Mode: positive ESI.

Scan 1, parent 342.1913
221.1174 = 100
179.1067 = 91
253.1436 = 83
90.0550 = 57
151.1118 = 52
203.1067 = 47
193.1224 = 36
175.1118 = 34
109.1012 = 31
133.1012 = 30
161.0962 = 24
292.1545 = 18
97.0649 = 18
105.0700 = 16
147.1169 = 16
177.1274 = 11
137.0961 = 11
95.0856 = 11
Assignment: Ion formula C17H28NO6+; adduct and structure open. It comes off at 523 s.
Peaks:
- m/z 90.0550 C3H8NO2+
- m/z 95.0856 C7H11+
- m/z 97.0649 C6H9O+
- m/z 105.0700 C8H9+
- m/z 109.1012 C8H13+
- m/z 133.1012 C10H13+
- m/z 137.0961 C9H13O+
- m/z 147.1169 C11H15+
- m/z 151.1118 C10H15O+
- m/z 161.0962 C11H13O+
- m/z 175.1118 C12H15O+
- m/z 177.1274 C12H17O+
- m/z 179.1067 C11H15O2+
- m/z 193.1224 C12H17O2+
- m/z 221.1174 C13H17O3+
- m/z 253.1436 C14H21O4+
- m/z 292.1545 C16H22NO4+

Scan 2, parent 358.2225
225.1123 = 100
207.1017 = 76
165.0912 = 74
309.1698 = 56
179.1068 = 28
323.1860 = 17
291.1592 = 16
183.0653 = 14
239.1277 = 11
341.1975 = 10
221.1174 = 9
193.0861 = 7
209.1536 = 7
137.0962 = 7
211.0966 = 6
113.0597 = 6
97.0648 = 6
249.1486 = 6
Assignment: C18H32NO6+; most likely C18H28O6 as [M+NH4]+. No structure assigned. It comes off at 555 s.
Peaks:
- m/z 97.0648 C6H9O+
- m/z 113.0597 C6H9O2+
- m/z 137.0962 C9H13O+
- m/z 165.0912 C10H13O2+
- m/z 179.1068 C11H15O2+
- m/z 183.0653 C9H11O4+
- m/z 193.0861 C11H13O3+
- m/z 209.1536 C13H21O2+
- m/z 211.0966 C11H15O4+
- m/z 225.1123 C12H17O4+
- m/z 239.1277 C13H19O4+
- m/z 249.1486 C15H21O3+
- m/z 291.1592 C17H23O4+
- m/z 309.1698 C17H25O5+
- m/z 323.1860 C18H27O5+

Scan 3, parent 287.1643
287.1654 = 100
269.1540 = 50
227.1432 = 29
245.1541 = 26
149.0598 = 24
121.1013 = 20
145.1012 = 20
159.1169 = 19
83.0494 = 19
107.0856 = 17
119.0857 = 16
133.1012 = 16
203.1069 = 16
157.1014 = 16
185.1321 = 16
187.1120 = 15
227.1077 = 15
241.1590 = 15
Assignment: Ion formula C18H23O3+; adduct and structure open. It comes off at 547 s.
Peaks:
- m/z 83.0494 C5H7O+
- m/z 107.0856 C8H11+
- m/z 119.0857 C9H11+
- m/z 121.1013 C9H13+
- m/z 133.1012 C10H13+
- m/z 145.1012 C11H13+
- m/z 149.0598 C9H9O2+
- m/z 157.1014 C12H13+
- m/z 159.1169 C12H15+
- m/z 185.1321 C14H17+
- m/z 187.1120 C13H15O+
- m/z 203.1069 C13H15O2+
- m/z 227.1077 C15H15O2+
- m/z 227.1432 C16H19O+
- m/z 241.1590 C17H21O+
- m/z 245.1541 C16H21O2+
- m/z 269.1540 C18H21O2+
- m/z 287.1654 C18H23O3+ precursor

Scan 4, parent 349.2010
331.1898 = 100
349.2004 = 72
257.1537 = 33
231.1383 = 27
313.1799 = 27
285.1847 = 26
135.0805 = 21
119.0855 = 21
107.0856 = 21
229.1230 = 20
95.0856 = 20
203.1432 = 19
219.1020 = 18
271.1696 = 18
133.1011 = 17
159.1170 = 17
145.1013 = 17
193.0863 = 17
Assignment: C20H29O5+; most likely C20H28O5 as [M+H]+. No structure assigned. It comes off at 526 s.
Peaks:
- m/z 95.0856 C7H11+
- m/z 107.0856 C8H11+
- m/z 119.0855 C9H11+
- m/z 133.1011 C10H13+
- m/z 135.0805 C9H11O+
- m/z 145.1013 C11H13+
- m/z 159.1170 C12H15+
- m/z 193.0863 C11H13O3+
- m/z 203.1432 C14H19O+
- m/z 219.1020 C13H15O3+
- m/z 229.1230 C15H17O2+
- m/z 231.1383 C15H19O2+
- m/z 257.1537 C17H21O2+
- m/z 271.1696 C18H23O2+
- m/z 285.1847 C19H25O2+
- m/z 313.1799 C20H25O3+
- m/z 331.1898 C20H27O4+
- m/z 349.2004 C20H29O5+ precursor

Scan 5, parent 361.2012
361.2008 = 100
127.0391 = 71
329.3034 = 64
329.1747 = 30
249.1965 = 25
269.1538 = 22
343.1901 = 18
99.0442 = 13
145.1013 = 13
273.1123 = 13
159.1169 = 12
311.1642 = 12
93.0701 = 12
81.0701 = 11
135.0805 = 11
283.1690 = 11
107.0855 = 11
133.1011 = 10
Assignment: Ion formula C21H29O5+; adduct and structure open. It comes off at 534 s.
Peaks:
- m/z 81.0701 C6H9+
- m/z 93.0701 C7H9+
- m/z 99.0442 C5H7O2+
- m/z 107.0855 C8H11+
- m/z 127.0391 C6H7O3+
- m/z 133.1011 C10H13+
- m/z 135.0805 C9H11O+
- m/z 145.1013 C11H13+
- m/z 159.1169 C12H15+
- m/z 269.1538 C18H21O2+
- m/z 273.1123 C16H17O4+
- m/z 283.1690 C19H23O2+
- m/z 311.1642 C20H23O3+
- m/z 329.1747 C20H25O4+
- m/z 343.1901 C21H27O4+
- m/z 361.2008 C21H29O5+ precursor

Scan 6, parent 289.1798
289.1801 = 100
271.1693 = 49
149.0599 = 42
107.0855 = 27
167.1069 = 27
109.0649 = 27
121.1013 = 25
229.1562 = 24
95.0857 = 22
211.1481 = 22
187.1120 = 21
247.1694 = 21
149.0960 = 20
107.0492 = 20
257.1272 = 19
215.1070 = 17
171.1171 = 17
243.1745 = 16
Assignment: Ion formula C18H25O3+; adduct and structure open. It comes off at 541 s.
Peaks:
- m/z 95.0857 C7H11+
- m/z 107.0492 C7H7O+
- m/z 107.0855 C8H11+
- m/z 109.0649 C7H9O+
- m/z 121.1013 C9H13+
- m/z 149.0599 C9H9O2+
- m/z 149.0960 C10H13O+
- m/z 167.1069 C10H15O2+
- m/z 171.1171 C13H15+
- m/z 187.1120 C13H15O+
- m/z 211.1481 C16H19+
- m/z 215.1070 C14H15O2+
- m/z 243.1745 C17H23O+
- m/z 247.1694 C16H23O2+
- m/z 271.1693 C18H23O2+
- m/z 289.1801 C18H25O3+ precursor

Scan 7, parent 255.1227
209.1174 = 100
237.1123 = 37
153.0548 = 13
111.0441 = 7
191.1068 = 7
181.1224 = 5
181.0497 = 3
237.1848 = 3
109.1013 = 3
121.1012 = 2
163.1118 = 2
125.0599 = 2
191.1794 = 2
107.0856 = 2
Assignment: Ion formula C13H19O5+; adduct and structure open. It comes off at 550 s.
Peaks:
- m/z 111.0441 C6H7O2+
- m/z 153.0548 C8H9O3+
- m/z 181.1224 C11H17O2+
- m/z 191.1068 C12H15O2+
- m/z 209.1174 C12H17O3+
- m/z 237.1123 C13H17O4+

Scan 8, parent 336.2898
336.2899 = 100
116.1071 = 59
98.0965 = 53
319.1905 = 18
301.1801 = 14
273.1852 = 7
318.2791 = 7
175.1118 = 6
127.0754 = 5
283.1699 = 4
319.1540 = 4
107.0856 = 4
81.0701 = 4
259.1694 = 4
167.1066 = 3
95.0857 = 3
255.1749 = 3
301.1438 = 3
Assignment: C21H38NO2+; most likely C21H37NO2 as [M+H]+. No structure assigned. It comes off at 556 s.
Peaks:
- m/z 81.0701 C6H9+
- m/z 95.0857 C7H11+
- m/z 98.0965 C6H12N+
- m/z 107.0856 C8H11+
- m/z 116.1071 C6H14NO+
- m/z 127.0754 C7H11O2+
- m/z 167.1066 C10H15O2+
- m/z 175.1118 C12H15O+
- m/z 318.2791 C21H36NO+
- m/z 336.2899 C21H38NO2+ precursor

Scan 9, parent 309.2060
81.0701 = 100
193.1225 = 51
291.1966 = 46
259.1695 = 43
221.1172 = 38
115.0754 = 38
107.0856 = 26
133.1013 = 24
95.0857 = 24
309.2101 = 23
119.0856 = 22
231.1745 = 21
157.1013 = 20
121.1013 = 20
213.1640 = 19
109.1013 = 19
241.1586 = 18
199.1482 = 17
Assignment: Ion formula C18H29O4+; adduct and structure open. It comes off at 602 s.
Peaks:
- m/z 81.0701 C6H9+
- m/z 95.0857 C7H11+
- m/z 107.0856 C8H11+
- m/z 109.1013 C8H13+
- m/z 115.0754 C6H11O2+
- m/z 119.0856 C9H11+
- m/z 121.1013 C9H13+
- m/z 133.1013 C10H13+
- m/z 157.1013 C12H13+
- m/z 193.1225 C12H17O2+
- m/z 199.1482 C15H19+
- m/z 213.1640 C16H21+
- m/z 221.1172 C13H17O3+
- m/z 231.1745 C16H23O+
- m/z 241.1586 C17H21O+
- m/z 259.1695 C17H23O2+
- m/z 291.1966 C18H27O3+

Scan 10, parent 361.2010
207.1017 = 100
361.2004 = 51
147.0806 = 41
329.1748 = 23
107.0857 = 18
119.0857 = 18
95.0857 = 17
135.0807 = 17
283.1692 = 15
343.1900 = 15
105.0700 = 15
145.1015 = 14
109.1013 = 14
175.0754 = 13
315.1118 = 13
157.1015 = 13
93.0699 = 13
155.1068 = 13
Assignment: Ion formula C21H29O5+; adduct and structure open. It comes off at 562 s.
Peaks:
- m/z 93.0699 C7H9+
- m/z 95.0857 C7H11+
- m/z 105.0700 C8H9+
- m/z 107.0857 C8H11+
- m/z 109.1013 C8H13+
- m/z 119.0857 C9H11+
- m/z 135.0807 C9H11O+
- m/z 145.1015 C11H13+
- m/z 147.0806 C10H11O+
- m/z 155.1068 C9H15O2+
- m/z 157.1015 C12H13+
- m/z 175.0754 C11H11O2+
- m/z 207.1017 C12H15O3+
- m/z 283.1692 C19H23O2+
- m/z 329.1748 C20H25O4+
- m/z 343.1900 C21H27O4+
- m/z 361.2004 C21H29O5+ precursor

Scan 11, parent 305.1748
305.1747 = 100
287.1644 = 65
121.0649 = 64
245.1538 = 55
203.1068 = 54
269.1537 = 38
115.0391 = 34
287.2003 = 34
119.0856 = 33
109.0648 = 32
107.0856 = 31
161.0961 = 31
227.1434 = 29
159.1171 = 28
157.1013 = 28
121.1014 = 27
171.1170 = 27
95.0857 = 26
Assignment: Ion formula C18H25O4+; adduct and structure open. It comes off at 540 s.
Peaks:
- m/z 95.0857 C7H11+
- m/z 107.0856 C8H11+
- m/z 109.0648 C7H9O+
- m/z 115.0391 C5H7O3+
- m/z 119.0856 C9H11+
- m/z 121.0649 C8H9O+
- m/z 121.1014 C9H13+
- m/z 157.1013 C12H13+
- m/z 159.1171 C12H15+
- m/z 161.0961 C11H13O+
- m/z 171.1170 C13H15+
- m/z 203.1068 C13H15O2+
- m/z 227.1434 C16H19O+
- m/z 245.1538 C16H21O2+
- m/z 269.1537 C18H21O2+
- m/z 287.1644 C18H23O3+
- m/z 305.1747 C18H25O4+ precursor

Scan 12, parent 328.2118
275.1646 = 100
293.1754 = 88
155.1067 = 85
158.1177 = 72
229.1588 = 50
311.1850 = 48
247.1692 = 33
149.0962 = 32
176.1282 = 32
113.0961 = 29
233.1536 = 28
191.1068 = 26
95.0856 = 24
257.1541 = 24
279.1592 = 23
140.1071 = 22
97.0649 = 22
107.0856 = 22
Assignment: Ion formula C17H30NO5+; adduct and structure open. It comes off at 539 s.
Peaks:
- m/z 95.0856 C7H11+
- m/z 97.0649 C6H9O+
- m/z 107.0856 C8H11+
- m/z 113.0961 C7H13O+
- m/z 149.0962 C10H13O+
- m/z 155.1067 C9H15O2+
- m/z 158.1177 C8H16NO2+
- m/z 176.1282 C8H18NO3+
- m/z 229.1588 C16H21O+
- m/z 233.1536 C15H21O2+
- m/z 247.1692 C16H23O2+
- m/z 257.1541 C17H21O2+
- m/z 275.1646 C17H23O3+
- m/z 279.1592 C16H23O4+
- m/z 293.1754 C17H25O4+
- m/z 311.1850 C17H27O5+

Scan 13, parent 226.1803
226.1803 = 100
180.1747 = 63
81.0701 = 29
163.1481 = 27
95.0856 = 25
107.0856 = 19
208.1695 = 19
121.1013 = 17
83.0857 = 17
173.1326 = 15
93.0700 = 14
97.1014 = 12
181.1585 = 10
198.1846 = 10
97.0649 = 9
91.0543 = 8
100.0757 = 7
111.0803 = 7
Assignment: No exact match. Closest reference: Brassylic acid, O=C(O)CCCCCCCCCCCC(=O)O ([M+H-H2O]+ 227.1642), shifted by -0.9840 (+HN -O). That gives C13H24NO2+. The scaffold is a hypothesis. It comes off at 542 s.
Peaks:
- m/z 81.0701 C6H9+
- m/z 83.0857 C6H11+
- m/z 91.0543 C7H7+
- m/z 93.0700 C7H9+
- m/z 95.0856 C7H11+
- m/z 97.0649 C6H9O+
- m/z 97.1014 C7H13+
- m/z 100.0757 C5H10NO+
- m/z 107.0856 C8H11+
- m/z 111.0803 C7H11O+
- m/z 121.1013 C9H13+
- m/z 163.1481 C12H19+
- m/z 173.1326 C13H17+
- m/z 180.1747 C12H22N+
- m/z 181.1585 C12H21O+
- m/z 208.1695 C13H22NO+
- m/z 226.1803 C13H24NO2+ precursor

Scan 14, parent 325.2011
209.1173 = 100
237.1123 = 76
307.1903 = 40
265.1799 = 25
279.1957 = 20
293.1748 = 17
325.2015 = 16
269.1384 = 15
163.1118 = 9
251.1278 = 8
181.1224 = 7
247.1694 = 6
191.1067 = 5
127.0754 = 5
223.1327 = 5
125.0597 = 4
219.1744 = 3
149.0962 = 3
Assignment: Ion formula C18H29O5+; adduct and structure open. It comes off at 580 s.
Peaks:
- m/z 127.0754 C7H11O2+
- m/z 163.1118 C11H15O+
- m/z 181.1224 C11H17O2+
- m/z 191.1067 C12H15O2+
- m/z 209.1173 C12H17O3+
- m/z 223.1327 C13H19O3+
- m/z 237.1123 C13H17O4+
- m/z 247.1694 C16H23O2+
- m/z 251.1278 C14H19O4+
- m/z 265.1799 C16H25O3+
- m/z 269.1384 C14H21O5+
- m/z 279.1957 C17H27O3+
- m/z 293.1748 C17H25O4+
- m/z 307.1903 C18H27O4+
- m/z 325.2015 C18H29O5+ precursor

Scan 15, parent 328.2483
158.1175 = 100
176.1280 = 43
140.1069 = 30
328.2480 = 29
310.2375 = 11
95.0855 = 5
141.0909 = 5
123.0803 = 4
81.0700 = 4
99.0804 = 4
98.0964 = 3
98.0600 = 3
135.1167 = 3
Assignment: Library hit: C1CCCCCC(=O)NC(CC(C)C)C(O)CC(=O)OC(C)C1; C18H33NO4; [M+H]+. It comes off at 526 s.
Peaks:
- m/z 123.0803 C8H11O+
- m/z 135.1167 C10H15+
- m/z 140.1069 C8H14NO+
- m/z 158.1175 C8H16NO2+
- m/z 176.1280 C8H18NO3+
- m/z 310.2375 C18H32NO3+
- m/z 328.2480 C18H34NO4+ precursor

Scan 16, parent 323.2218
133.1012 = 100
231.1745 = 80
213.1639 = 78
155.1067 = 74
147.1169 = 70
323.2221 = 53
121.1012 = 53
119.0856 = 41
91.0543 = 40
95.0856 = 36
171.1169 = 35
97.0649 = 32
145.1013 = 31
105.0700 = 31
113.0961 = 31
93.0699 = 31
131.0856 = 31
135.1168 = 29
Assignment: Ion formula C19H31O4+; adduct and structure open. It comes off at 548 s.
Peaks:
- m/z 91.0543 C7H7+
- m/z 93.0699 C7H9+
- m/z 95.0856 C7H11+
- m/z 97.0649 C6H9O+
- m/z 105.0700 C8H9+
- m/z 113.0961 C7H13O+
- m/z 119.0856 C9H11+
- m/z 121.1012 C9H13+
- m/z 131.0856 C10H11+
- m/z 133.1012 C10H13+
- m/z 135.1168 C10H15+
- m/z 145.1013 C11H13+
- m/z 147.1169 C11H15+
- m/z 155.1067 C9H15O2+
- m/z 171.1169 C13H15+
- m/z 213.1639 C16H21+
- m/z 231.1745 C16H23O+
- m/z 323.2221 C19H31O4+ precursor

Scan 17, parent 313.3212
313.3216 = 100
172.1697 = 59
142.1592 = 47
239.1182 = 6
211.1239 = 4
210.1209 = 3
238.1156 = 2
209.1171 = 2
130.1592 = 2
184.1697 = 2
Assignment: C19H41N2O+; most likely C19H40N2O as [M+H]+. No structure assigned. Likely class: Carboxylic acids and derivatives. It comes off at 551 s.
Chance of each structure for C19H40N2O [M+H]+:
- CCCCCCCCNCCC(=O)NCCCCCCCC (in silico) (0.10)
- other (0.90)
Peaks:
- m/z 142.1592 C9H20N+
- m/z 172.1697 C10H22NO+
- m/z 313.3216 C19H41N2O+ precursor

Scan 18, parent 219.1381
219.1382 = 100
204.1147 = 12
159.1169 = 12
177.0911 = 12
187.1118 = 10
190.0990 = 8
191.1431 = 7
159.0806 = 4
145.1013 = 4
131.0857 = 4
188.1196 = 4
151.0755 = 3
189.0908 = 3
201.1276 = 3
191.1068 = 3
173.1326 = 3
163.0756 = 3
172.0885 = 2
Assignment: Ion formula C14H19O2+; adduct and structure open. It comes off at 565 s.
Peaks:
- m/z 131.0857 C10H11+
- m/z 145.1013 C11H13+
- m/z 151.0755 C9H11O2+
- m/z 159.0806 C11H11O+
- m/z 159.1169 C12H15+
- m/z 163.0756 C10H11O2+
- m/z 172.0885 C12H12O+•
- m/z 173.1326 C13H17+
- m/z 177.0911 C11H13O2+
- m/z 187.1118 C13H15O+
- m/z 188.1196 C13H16O+•
- m/z 189.0908 C12H13O2+
- m/z 190.0990 C12H14O2+•
- m/z 191.1068 C12H15O2+
- m/z 191.1431 C13H19O+
- m/z 201.1276 C14H17O+
- m/z 204.1147 C13H16O2+•
- m/z 219.1382 C14H19O2+ precursor

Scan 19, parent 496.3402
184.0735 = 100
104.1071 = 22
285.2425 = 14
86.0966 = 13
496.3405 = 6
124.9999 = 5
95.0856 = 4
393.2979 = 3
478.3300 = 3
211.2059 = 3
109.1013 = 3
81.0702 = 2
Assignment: LPC 16:0, C24H50NO7P, [M+H]+; lysophosphatidylcholine by its class-specific fragments. It comes off at 598 s.
Peaks:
- m/z 86.0966 C5H12N+
- m/z 95.0856 C7H11+
- m/z 104.1071 C5H14NO+
- m/z 124.9999 C2H6O4P+
- m/z 184.0735 C5H15NO4P+
- m/z 285.2425 C17H33O3+
- m/z 496.3405 C24H51NO7P+ precursor

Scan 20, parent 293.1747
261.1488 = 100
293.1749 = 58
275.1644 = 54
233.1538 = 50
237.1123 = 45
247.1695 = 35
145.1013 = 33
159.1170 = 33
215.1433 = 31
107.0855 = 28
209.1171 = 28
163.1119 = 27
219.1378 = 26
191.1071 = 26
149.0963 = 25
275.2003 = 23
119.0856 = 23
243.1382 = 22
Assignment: Ion formula C17H25O4+; adduct and structure open. It comes off at 574 s.
Peaks:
- m/z 107.0855 C8H11+
- m/z 119.0856 C9H11+
- m/z 145.1013 C11H13+
- m/z 149.0963 C10H13O+
- m/z 159.1170 C12H15+
- m/z 163.1119 C11H15O+
- m/z 191.1071 C12H15O2+
- m/z 209.1171 C12H17O3+
- m/z 215.1433 C15H19O+
- m/z 219.1378 C14H19O2+
- m/z 233.1538 C15H21O2+
- m/z 237.1123 C13H17O4+
- m/z 243.1382 C16H19O2+
- m/z 247.1695 C16H23O2+
- m/z 261.1488 C16H21O3+
- m/z 275.1644 C17H23O3+
- m/z 293.1749 C17H25O4+ precursor

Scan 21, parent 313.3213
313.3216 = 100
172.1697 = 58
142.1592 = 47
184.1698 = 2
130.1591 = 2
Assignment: C19H41N2O+; most likely C19H40N2O as [M+H]+. No structure assigned. Likely class: Carboxylic acids and derivatives. It comes off at 545 s.
Chance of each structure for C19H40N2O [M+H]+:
- CCCCCCCCNCCC(=O)NCCCCCCCC (in silico) (0.10)
- other (0.90)
Peaks:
- m/z 142.1592 C9H20N+
- m/z 172.1697 C10H22NO+
- m/z 313.3216 C19H41N2O+ precursor

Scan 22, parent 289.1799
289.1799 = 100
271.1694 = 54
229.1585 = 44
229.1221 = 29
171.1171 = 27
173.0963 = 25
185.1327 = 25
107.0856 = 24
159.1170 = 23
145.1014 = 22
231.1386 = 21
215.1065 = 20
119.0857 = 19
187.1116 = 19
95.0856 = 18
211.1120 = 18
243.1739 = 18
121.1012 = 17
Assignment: Ion formula C18H25O3+; adduct and structure open. It comes off at 562 s.
Peaks:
- m/z 95.0856 C7H11+
- m/z 107.0856 C8H11+
- m/z 119.0857 C9H11+
- m/z 121.1012 C9H13+
- m/z 145.1014 C11H13+
- m/z 159.1170 C12H15+
- m/z 171.1171 C13H15+
- m/z 173.0963 C12H13O+
- m/z 185.1327 C14H17+
- m/z 187.1116 C13H15O+
- m/z 211.1120 C15H15O+
- m/z 215.1065 C14H15O2+
- m/z 229.1221 C15H17O2+
- m/z 229.1585 C16H21O+
- m/z 231.1386 C15H19O2+
- m/z 243.1739 C17H23O+
- m/z 271.1694 C18H23O2+
- m/z 289.1799 C18H25O3+ precursor

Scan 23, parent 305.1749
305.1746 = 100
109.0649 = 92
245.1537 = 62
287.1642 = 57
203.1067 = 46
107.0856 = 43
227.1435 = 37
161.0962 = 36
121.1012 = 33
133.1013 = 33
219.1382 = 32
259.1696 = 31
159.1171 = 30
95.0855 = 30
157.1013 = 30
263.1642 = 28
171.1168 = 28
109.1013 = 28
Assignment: Ion formula C18H25O4+; adduct and structure open. It comes off at 549 s.
Peaks:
- m/z 95.0855 C7H11+
- m/z 107.0856 C8H11+
- m/z 109.0649 C7H9O+
- m/z 109.1013 C8H13+
- m/z 121.1012 C9H13+
- m/z 133.1013 C10H13+
- m/z 157.1013 C12H13+
- m/z 159.1171 C12H15+
- m/z 161.0962 C11H13O+
- m/z 171.1168 C13H15+
- m/z 203.1067 C13H15O2+
- m/z 219.1382 C14H19O2+
- m/z 227.1435 C16H19O+
- m/z 245.1537 C16H21O2+
- m/z 259.1696 C17H23O2+
- m/z 263.1642 C16H23O3+
- m/z 287.1642 C18H23O3+
- m/z 305.1746 C18H25O4+ precursor

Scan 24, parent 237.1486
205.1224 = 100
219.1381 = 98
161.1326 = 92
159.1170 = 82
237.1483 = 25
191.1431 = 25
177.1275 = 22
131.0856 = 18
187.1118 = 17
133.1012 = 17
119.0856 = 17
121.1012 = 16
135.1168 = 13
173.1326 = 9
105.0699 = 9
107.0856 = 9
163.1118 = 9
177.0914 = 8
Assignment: C14H21O3+; most likely C14H20O3 as [M+H]+. No structure assigned. It comes off at 564 s.
Peaks:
- m/z 105.0699 C8H9+
- m/z 107.0856 C8H11+
- m/z 119.0856 C9H11+
- m/z 121.1012 C9H13+
- m/z 131.0856 C10H11+
- m/z 133.1012 C10H13+
- m/z 135.1168 C10H15+
- m/z 159.1170 C12H15+
- m/z 161.1326 C12H17+
- m/z 163.1118 C11H15O+
- m/z 173.1326 C13H17+
- m/z 177.0914 C11H13O2+
- m/z 177.1275 C12H17O+
- m/z 187.1118 C13H15O+
- m/z 191.1431 C13H19O+
- m/z 205.1224 C13H17O2+
- m/z 219.1381 C14H19O2+
- m/z 237.1483 C14H21O3+ precursor

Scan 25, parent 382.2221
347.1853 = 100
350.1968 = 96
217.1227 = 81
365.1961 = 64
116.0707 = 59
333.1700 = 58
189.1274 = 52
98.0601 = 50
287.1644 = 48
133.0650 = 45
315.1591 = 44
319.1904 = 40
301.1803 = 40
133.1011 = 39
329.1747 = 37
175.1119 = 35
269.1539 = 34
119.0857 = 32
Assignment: Ion formula C20H32NO6+; adduct and structure open. It comes off at 525 s.
Peaks:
- m/z 119.0857 C9H11+
- m/z 133.0650 C9H9O+
- m/z 133.1011 C10H13+
- m/z 175.1119 C12H15O+
- m/z 189.1274 C13H17O+
- m/z 217.1227 C14H17O2+
- m/z 269.1539 C18H21O2+
- m/z 287.1644 C18H23O3+
- m/z 301.1803 C19H25O3+
- m/z 315.1591 C19H23O4+
- m/z 319.1904 C19H27O4+
- m/z 329.1747 C20H25O4+
- m/z 333.1700 C19H25O5+
- m/z 347.1853 C20H27O5+
- m/z 350.1968 C19H28NO5+
- m/z 365.1961 C20H29O6+

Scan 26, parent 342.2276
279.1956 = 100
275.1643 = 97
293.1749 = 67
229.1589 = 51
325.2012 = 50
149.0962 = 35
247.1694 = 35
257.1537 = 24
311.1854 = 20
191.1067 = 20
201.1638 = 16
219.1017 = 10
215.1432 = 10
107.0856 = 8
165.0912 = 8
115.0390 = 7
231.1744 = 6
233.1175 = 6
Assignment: C18H32NO5+; most likely C18H28O5 as [M+NH4]+. No structure assigned. It comes off at 595 s.
Peaks:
- m/z 107.0856 C8H11+
- m/z 115.0390 C5H7O3+
- m/z 149.0962 C10H13O+
- m/z 165.0912 C10H13O2+
- m/z 201.1638 C15H21+
- m/z 215.1432 C15H19O+
- m/z 229.1589 C16H21O+
- m/z 231.1744 C16H23O+
- m/z 247.1694 C16H23O2+
- m/z 257.1537 C17H21O2+
- m/z 275.1643 C17H23O3+
- m/z 279.1956 C17H27O3+
- m/z 293.1749 C17H25O4+
- m/z 311.1854 C17H27O5+
- m/z 325.2012 C18H29O5+

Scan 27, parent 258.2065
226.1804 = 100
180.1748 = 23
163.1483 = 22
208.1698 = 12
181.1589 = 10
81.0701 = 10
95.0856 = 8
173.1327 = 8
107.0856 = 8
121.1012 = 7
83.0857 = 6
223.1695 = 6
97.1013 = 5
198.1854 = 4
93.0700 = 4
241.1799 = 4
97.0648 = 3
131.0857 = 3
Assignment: Ion formula C14H28NO3+; adduct and structure open. Likely class: Fatty Acyls. It comes off at 542 s.
Peaks:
- m/z 81.0701 C6H9+
- m/z 83.0857 C6H11+
- m/z 95.0856 C7H11+
- m/z 97.1013 C7H13+
- m/z 107.0856 C8H11+
- m/z 121.1012 C9H13+
- m/z 163.1483 C12H19+
- m/z 173.1327 C13H17+
- m/z 180.1748 C12H22N+
- m/z 181.1589 C12H21O+
- m/z 208.1698 C13H22NO+
- m/z 223.1695 C14H23O2+
- m/z 226.1804 C13H24NO2+

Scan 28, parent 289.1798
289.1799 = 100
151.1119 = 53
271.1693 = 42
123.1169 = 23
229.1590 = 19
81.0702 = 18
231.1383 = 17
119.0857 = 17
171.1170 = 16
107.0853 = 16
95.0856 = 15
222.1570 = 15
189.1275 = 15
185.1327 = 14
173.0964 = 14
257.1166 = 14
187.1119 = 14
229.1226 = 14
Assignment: Ion formula C18H25O3+; adduct and structure open. It comes off at 583 s.
Peaks:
- m/z 81.0702 C6H9+
- m/z 95.0856 C7H11+
- m/z 107.0853 C8H11+
- m/z 119.0857 C9H11+
- m/z 123.1169 C9H15+
- m/z 151.1119 C10H15O+
- m/z 171.1170 C13H15+
- m/z 173.0964 C12H13O+
- m/z 185.1327 C14H17+
- m/z 187.1119 C13H15O+
- m/z 189.1275 C13H17O+
- m/z 229.1226 C15H17O2+
- m/z 229.1590 C16H21O+
- m/z 231.1383 C15H19O2+
- m/z 271.1693 C18H23O2+
- m/z 289.1799 C18H25O3+ precursor

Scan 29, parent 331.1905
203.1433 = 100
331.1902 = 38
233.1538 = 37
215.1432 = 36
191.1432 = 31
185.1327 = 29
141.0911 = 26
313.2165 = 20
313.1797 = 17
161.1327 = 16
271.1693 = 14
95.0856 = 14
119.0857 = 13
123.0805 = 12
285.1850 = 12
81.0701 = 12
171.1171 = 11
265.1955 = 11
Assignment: Ion formula C20H27O4+; adduct and structure open. It comes off at 541 s.
Peaks:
- m/z 81.0701 C6H9+
- m/z 95.0856 C7H11+
- m/z 119.0857 C9H11+
- m/z 123.0805 C8H11O+
- m/z 141.0911 C8H13O2+
- m/z 161.1327 C12H17+
- m/z 171.1171 C13H15+
- m/z 185.1327 C14H17+
- m/z 191.1432 C13H19O+
- m/z 203.1433 C14H19O+
- m/z 215.1432 C15H19O+
- m/z 233.1538 C15H21O2+
- m/z 271.1693 C18H23O2+
- m/z 285.1850 C19H25O2+
- m/z 313.1797 C20H25O3+
- m/z 331.1902 C20H27O4+ precursor

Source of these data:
Source given for the study: Ocean Environmental Samples
Acquired on: Q Exactive
Method: Q Exactive LC-MS
Dataset: 220420 PlumesBlooms EnvMetabOrbi
Tags: Ocean
